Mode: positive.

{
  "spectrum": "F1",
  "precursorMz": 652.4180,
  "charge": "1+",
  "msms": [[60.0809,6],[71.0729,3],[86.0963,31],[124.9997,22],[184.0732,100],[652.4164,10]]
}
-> The ion is C32H63NO10P+. Likely class: Glycerophospholipids. tR 7.9 min.
Assigned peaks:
- m/z 60.0809 C3H10N+
- m/z 86.0963 C5H12N+
- m/z 124.9997 C2H6O4P+
- m/z 184.0732 C5H15NO4P+
- m/z 652.4164 precursor

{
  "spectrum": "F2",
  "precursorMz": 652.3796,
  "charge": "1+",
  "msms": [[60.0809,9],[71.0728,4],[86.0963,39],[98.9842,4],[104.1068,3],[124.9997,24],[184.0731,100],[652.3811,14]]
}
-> Best ion formula, uncertain: C31H59NO11P+. tR 7.6 min.
Assigned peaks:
- m/z 60.0809 C3H10N+
- m/z 86.0963 C5H12N+
- m/z 124.9997 C2H6O4P+
- m/z 184.0731 C5H15NO4P+
- m/z 652.3811 precursor

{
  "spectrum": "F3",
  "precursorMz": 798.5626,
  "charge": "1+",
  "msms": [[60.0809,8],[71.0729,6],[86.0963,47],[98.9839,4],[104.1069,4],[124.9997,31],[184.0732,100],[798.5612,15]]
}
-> Lipid PC 36:4;O (C44H80NO9P, [M+H]+); chains and positions are not fixed. tR 9.6 min.
Assigned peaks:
- m/z 60.0809 C3H10N+
- m/z 86.0963 C5H12N+
- m/z 124.9997 C2H6O4P+
- m/z 184.0732 C5H15NO4P+
- m/z 798.5612 precursor

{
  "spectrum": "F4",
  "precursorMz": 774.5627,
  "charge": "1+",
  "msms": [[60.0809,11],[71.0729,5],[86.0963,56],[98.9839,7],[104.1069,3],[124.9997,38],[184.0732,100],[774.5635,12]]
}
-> The ion is C42H81NO9P+. Likely class: Glycerophospholipids. tR 9.8 min.
Assigned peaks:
- m/z 60.0809 C3H10N+
- m/z 86.0963 C5H12N+
- m/z 98.9839 H4O4P+
- m/z 124.9997 C2H6O4P+
- m/z 184.0732 C5H15NO4P+
- m/z 774.5635 precursor

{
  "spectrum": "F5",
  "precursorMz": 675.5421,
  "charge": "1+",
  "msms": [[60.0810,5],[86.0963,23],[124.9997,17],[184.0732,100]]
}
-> Fragments are those of a sphingomyelin. Mass fits SM 32:1;O2, C37H75N2O6P, as [M+H]+. tR 9.8 min.
Assigned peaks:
- m/z 60.0810 C3H10N+
- m/z 86.0963 C5H12N+
- m/z 124.9997 C2H6O4P+
- m/z 184.0732 C5H15NO4P+

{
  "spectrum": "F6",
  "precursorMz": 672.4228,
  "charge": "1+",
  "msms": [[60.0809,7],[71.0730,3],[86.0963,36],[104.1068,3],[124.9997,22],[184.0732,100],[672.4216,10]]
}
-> The ion is C35H63NO9P+. Likely class: Glycerophospholipids. tR 8.3 min.
Assigned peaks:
- m/z 60.0809 C3H10N+
- m/z 86.0963 C5H12N+
- m/z 124.9997 C2H6O4P+
- m/z 184.0732 C5H15NO4P+
- m/z 672.4216 precursor

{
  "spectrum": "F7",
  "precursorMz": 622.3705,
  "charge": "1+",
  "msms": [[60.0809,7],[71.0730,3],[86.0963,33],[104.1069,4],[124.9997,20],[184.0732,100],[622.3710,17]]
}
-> The ion is C30H57NO10P+. Likely class: Glycerophospholipids. tR 7.8 min.
Assigned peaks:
- m/z 60.0809 C3H10N+
- m/z 86.0963 C5H12N+
- m/z 104.1069 C5H14NO+
- m/z 124.9997 C2H6O4P+
- m/z 184.0732 C5H15NO4P+
- m/z 622.3710 precursor

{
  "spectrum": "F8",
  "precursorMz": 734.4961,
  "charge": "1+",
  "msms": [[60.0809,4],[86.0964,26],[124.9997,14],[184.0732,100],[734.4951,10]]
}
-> Likely formula C38H72NO10P ([M+H]+, ion C38H73NO10P+). tR 8.6 min.
Assigned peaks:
- m/z 60.0809 C3H10N+
- m/z 86.0964 C5H12N+
- m/z 124.9997 C2H6O4P+
- m/z 184.0732 C5H15NO4P+
- m/z 734.4951 precursor

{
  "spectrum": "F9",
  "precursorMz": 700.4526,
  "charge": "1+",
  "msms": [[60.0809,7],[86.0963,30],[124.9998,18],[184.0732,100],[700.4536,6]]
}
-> The ion is C35H68NNaO9P+. Likely class: Glycerophospholipids. Another ion of the same compound would help confirm this. tR 8.7 min.
Assigned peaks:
- m/z 60.0809 C3H10N+
- m/z 86.0963 C5H12N+
- m/z 700.4536 precursor

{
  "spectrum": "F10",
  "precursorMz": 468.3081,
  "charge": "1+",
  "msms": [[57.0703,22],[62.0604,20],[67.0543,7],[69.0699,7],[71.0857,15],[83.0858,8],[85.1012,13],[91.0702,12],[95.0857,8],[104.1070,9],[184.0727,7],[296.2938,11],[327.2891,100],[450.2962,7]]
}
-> The ion is C22H47NO7P+. Likely class: Glycerophospholipids. tR 7.9 min.
Assigned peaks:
- m/z 57.0703 C4H9+
- m/z 62.0604 C2H8NO+
- m/z 67.0543 C5H7+
- m/z 69.0699 C5H9+
- m/z 71.0857 C5H11+
- m/z 83.0858 C6H11+
- m/z 85.1012 C6H13+
- m/z 95.0857 C7H11+
- m/z 104.1070 C5H14NO+
- m/z 184.0727 C5H15NO4P+
- m/z 296.2938 C19H38NO+
- m/z 327.2891 C20H39O3+
- m/z 450.2962 C22H45NO6P+

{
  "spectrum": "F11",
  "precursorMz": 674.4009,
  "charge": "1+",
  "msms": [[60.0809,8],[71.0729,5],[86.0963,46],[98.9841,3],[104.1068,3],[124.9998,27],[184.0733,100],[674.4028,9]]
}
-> The ion is C32H62NNaO10P+. Another ion of the same compound would help confirm this. tR 7.9 min.
Assigned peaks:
- m/z 60.0809 C3H10N+
- m/z 86.0963 C5H12N+
- m/z 674.4028 precursor

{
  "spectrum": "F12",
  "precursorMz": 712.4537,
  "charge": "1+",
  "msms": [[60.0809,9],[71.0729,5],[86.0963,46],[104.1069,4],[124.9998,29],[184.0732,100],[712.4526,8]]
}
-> The ion is C38H67NO9P+. tR 8.7 min.
Assigned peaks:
- m/z 60.0809 C3H10N+
- m/z 86.0963 C5H12N+
- m/z 124.9998 C2H6O4P+
- m/z 184.0732 C5H15NO4P+
- m/z 712.4526 precursor

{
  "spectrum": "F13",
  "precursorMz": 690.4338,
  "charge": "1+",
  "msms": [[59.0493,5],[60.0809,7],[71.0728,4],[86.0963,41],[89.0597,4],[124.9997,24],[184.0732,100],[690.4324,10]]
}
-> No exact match. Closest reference: PC 28:3;O3 ([M+H]+ 720.4446), shifted by -30.0106 (-CH2O). Likely C35H64NO10P, observed as [M+H]+. The scaffold is a hypothesis. tR 8.0 min.
Assigned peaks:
- m/z 59.0493 C3H7O+
- m/z 86.0963 C5H12N+
- m/z 124.9997 C2H6O4P+
- m/z 184.0732 C5H15NO4P+
- m/z 690.4324 precursor

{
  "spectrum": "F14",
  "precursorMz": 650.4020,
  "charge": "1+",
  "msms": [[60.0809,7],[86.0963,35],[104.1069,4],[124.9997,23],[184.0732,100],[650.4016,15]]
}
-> Lipid PC 24:2;O2 (C32H61NO10P, [M]+); chains and positions are not fixed. tR 7.7 min.
Assigned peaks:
- m/z 60.0809 C3H10N+
- m/z 86.0963 C5H12N+
- m/z 124.9997 C2H6O4P+
- m/z 184.0732 C5H15NO4P+
- m/z 650.4016 precursor

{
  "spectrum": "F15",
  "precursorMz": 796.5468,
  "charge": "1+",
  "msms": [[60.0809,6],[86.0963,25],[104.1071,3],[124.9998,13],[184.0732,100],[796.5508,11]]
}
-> The ion is C42H80NNaO9P+. Likely class: Glycerophospholipids. Another ion of the same compound would help confirm this. tR 9.8 min.
Assigned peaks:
- m/z 60.0809 C3H10N+
- m/z 86.0963 C5H12N+
- m/z 796.5508 precursor

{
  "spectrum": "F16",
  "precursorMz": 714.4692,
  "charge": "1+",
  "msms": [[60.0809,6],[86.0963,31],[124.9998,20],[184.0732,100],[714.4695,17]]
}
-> The ion is C38H69NO9P+. Likely class: Glycerophospholipids. tR 8.9 min.
Assigned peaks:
- m/z 60.0809 C3H10N+
- m/z 86.0963 C5H12N+
- m/z 124.9998 C2H6O4P+
- m/z 184.0732 C5H15NO4P+
- m/z 714.4695 precursor

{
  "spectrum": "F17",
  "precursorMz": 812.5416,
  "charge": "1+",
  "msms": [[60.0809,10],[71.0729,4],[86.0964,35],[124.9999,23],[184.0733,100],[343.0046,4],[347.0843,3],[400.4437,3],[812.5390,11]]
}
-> The ion is C44H79NO10P+. tR 9.6 min.
Assigned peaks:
- m/z 60.0809 C3H10N+
- m/z 86.0964 C5H12N+
- m/z 124.9999 C2H6O4P+
- m/z 184.0733 C5H15NO4P+
- m/z 812.5390 precursor

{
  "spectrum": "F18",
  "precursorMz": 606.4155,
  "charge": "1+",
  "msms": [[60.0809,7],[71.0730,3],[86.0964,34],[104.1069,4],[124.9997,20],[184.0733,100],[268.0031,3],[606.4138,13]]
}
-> Likely formula C31H60NO8P ([M+H]+, ion C31H61NO8P+). Likely class: Glycerophospholipids. tR 8.2 min.
Assigned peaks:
- m/z 60.0809 C3H10N+
- m/z 86.0964 C5H12N+
- m/z 124.9997 C2H6O4P+
- m/z 184.0733 C5H15NO4P+
- m/z 606.4138 precursor

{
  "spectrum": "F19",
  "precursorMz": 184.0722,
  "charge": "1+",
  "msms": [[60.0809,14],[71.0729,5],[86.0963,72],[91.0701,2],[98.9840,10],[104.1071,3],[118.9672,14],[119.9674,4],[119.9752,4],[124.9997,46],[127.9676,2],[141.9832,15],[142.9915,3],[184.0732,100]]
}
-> C5H15NO4P, seen as [M]+; assigned to Phosphocholine, C[N+](C)(C)CCOP(=O)([O-])O. tR 7.6 min.
Assigned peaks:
- m/z 60.0809 C3H10N+ protonated trimethylamine
- m/z 86.0963 C5H12N+
- m/z 98.9840 H4O4P+
- m/z 124.9997 C2H6O4P+
- m/z 184.0732 precursor
Chance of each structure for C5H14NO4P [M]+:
- 0.94 Phosphocholine, C[N+](C)(C)CCOP(=O)([O-])O
- 0.06 not listed

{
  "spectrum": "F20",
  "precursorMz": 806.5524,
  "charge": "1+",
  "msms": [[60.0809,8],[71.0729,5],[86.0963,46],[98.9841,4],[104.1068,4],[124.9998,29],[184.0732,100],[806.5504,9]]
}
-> The ion is C42H81NO11P+. Likely class: Glycerophospholipids. tR 8.9 min.
Assigned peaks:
- m/z 60.0809 C3H10N+
- m/z 86.0963 C5H12N+
- m/z 98.9841 H4O4P+
- m/z 124.9998 C2H6O4P+
- m/z 184.0732 C5H15NO4P+
- m/z 806.5504 precursor

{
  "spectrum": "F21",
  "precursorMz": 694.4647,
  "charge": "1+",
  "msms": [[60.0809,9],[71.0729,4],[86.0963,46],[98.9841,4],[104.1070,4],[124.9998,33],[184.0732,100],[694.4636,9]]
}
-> Lipid PC 27:1;O2 (C35H69NO10P, [M]+); chains and positions are not fixed. tR 8.5 min.
Assigned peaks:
- m/z 60.0809 C3H10N+
- m/z 86.0963 C5H12N+
- m/z 104.1070 C5H14NO+
- m/z 124.9998 C2H6O4P+
- m/z 184.0732 C5H15NO4P+
- m/z 694.4636 precursor

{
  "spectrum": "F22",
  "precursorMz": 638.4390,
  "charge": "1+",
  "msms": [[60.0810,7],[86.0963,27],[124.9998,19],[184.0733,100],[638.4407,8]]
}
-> The ion is C32H65NO9P+. Likely class: Glycerophospholipids. tR 8.0 min.
Assigned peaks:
- m/z 60.0810 C3H10N+
- m/z 86.0963 C5H12N+
- m/z 124.9998 C2H6O4P+
- m/z 184.0733 C5H15NO4P+
- m/z 638.4407 precursor

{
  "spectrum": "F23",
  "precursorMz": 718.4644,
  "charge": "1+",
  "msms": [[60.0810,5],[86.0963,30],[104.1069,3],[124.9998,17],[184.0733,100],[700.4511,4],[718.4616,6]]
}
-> Formula only (level 4): C37H68NO10P, [M+H]+. tR 8.6 min.
Assigned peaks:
- m/z 60.0810 C3H10N+
- m/z 86.0963 C5H12N+
- m/z 124.9998 C2H6O4P+
- m/z 184.0733 C5H15NO4P+
- m/z 718.4616 precursor

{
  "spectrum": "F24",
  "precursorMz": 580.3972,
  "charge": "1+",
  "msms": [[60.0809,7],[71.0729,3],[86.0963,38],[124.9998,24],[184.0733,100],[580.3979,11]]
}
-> The ion is C29H59NO8P+. Likely class: Glycerophospholipids. tR 8.1 min.
Assigned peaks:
- m/z 60.0809 C3H10N+
- m/z 86.0963 C5H12N+
- m/z 124.9998 C2H6O4P+
- m/z 184.0733 C5H15NO4P+
- m/z 580.3979 precursor

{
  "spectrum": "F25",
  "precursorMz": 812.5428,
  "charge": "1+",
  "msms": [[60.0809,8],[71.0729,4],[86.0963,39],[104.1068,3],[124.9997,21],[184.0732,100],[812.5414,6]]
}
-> The ion is C44H79NO10P+. tR 9.0 min.
Assigned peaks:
- m/z 60.0809 C3H10N+
- m/z 86.0963 C5H12N+
- m/z 124.9997 C2H6O4P+
- m/z 184.0732 C5H15NO4P+
- m/z 812.5414 precursor

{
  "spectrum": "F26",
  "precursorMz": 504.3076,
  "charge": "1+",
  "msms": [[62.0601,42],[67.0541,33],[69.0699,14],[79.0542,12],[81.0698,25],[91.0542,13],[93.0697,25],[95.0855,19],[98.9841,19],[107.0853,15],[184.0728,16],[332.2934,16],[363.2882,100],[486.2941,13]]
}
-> The ion is C25H47NO7P+. Likely class: Glycerophospholipids. tR 7.5 min.
Assigned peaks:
- m/z 62.0601 C2H8NO+
- m/z 67.0541 C5H7+
- m/z 69.0699 C5H9+
- m/z 79.0542 C6H7+
- m/z 81.0698 C6H9+
- m/z 91.0542 C7H7+
- m/z 93.0697 C7H9+
- m/z 95.0855 C7H11+
- m/z 98.9841 H4O4P+
- m/z 107.0853 C8H11+
- m/z 184.0728 C5H15NO4P+
- m/z 332.2934 C22H38NO+
- m/z 363.2882 C23H39O3+

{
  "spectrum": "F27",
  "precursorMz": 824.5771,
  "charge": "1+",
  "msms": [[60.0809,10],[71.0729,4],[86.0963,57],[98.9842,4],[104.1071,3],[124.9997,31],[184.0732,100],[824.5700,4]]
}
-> Lipid PC 38:5;O (C46H82NO9P, [M+H]+); chains and positions are not fixed. tR 9.9 min.
Assigned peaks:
- m/z 60.0809 C3H10N+
- m/z 86.0963 C5H12N+
- m/z 98.9842 H4O4P+
- m/z 124.9997 C2H6O4P+
- m/z 184.0732 C5H15NO4P+
- m/z 824.5700 precursor

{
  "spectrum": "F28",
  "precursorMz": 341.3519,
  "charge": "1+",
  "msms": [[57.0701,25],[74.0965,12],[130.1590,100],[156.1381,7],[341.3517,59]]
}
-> Likely formula C21H44N2O ([M+H]+, ion C21H45N2O+). Likely class: Organic carbonic acids and derivatives. tR 9.2 min.
Assigned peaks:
- m/z 57.0701 C4H9+
- m/z 74.0965 C4H12N+
- m/z 130.1590 C8H20N+
- m/z 156.1381 C9H18NO+
- m/z 341.3517 precursor
Chance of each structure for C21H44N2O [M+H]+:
- 0.48 1,1-dibutyl-3-dodecylurea, CCCCCCCCCCCCNC(=O)N(CCCC)CCCC
- 0.52 not listed

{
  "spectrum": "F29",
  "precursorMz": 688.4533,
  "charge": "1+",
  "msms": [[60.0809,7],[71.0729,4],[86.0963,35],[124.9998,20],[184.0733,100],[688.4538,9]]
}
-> The ion is C34H68NNaO9P+. Likely class: Glycerophospholipids. Another ion of the same compound would help confirm this. tR 8.5 min.
Assigned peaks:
- m/z 60.0809 C3H10N+
- m/z 86.0963 C5H12N+
- m/z 688.4538 precursor

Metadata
Organism or sample type: Mus musculus
Acquired on: Q Exactive
Extract: 70% methanol
Material: blood serum
Study: BAAT knockout mouse metabolome
